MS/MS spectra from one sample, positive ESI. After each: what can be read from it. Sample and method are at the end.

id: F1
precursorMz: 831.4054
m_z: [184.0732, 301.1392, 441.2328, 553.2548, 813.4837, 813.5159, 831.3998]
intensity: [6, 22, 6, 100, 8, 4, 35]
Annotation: No confident match or formula. Elutes at 185 s.

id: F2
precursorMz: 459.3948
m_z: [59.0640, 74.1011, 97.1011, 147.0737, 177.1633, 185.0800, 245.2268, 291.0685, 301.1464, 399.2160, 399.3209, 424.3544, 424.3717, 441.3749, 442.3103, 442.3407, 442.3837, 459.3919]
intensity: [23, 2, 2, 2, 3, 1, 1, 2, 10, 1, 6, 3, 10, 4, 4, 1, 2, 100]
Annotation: No annotation. Elutes at 195 s.

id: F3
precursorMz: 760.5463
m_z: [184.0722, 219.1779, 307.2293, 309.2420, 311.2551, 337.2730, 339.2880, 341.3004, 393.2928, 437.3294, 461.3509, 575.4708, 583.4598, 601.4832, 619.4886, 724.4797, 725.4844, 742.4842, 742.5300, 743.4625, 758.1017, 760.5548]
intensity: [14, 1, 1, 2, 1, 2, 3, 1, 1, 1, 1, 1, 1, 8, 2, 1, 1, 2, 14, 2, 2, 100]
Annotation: No annotation. Elutes at 269 s.

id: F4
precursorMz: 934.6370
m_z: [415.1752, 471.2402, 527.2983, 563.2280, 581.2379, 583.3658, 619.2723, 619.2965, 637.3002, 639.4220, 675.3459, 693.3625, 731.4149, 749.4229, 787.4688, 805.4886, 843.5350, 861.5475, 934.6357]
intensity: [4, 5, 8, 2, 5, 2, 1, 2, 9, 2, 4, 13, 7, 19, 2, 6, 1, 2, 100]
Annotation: Not annotated. Elutes at 316 s.

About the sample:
Source: Homo sapiens
Run details: time: 24 hours; method: positive mode QTOF; strain: HuH-7_Lok; genotype: scrambled control; treatment: BSA-oleic acid; dose: 200 uM; medium: delipidated serum DMEM; material: cells
Data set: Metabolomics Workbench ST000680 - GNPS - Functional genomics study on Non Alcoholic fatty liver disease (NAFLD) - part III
Tags: Metabolomics Workbench, ST000680, MS analysis
MassIVE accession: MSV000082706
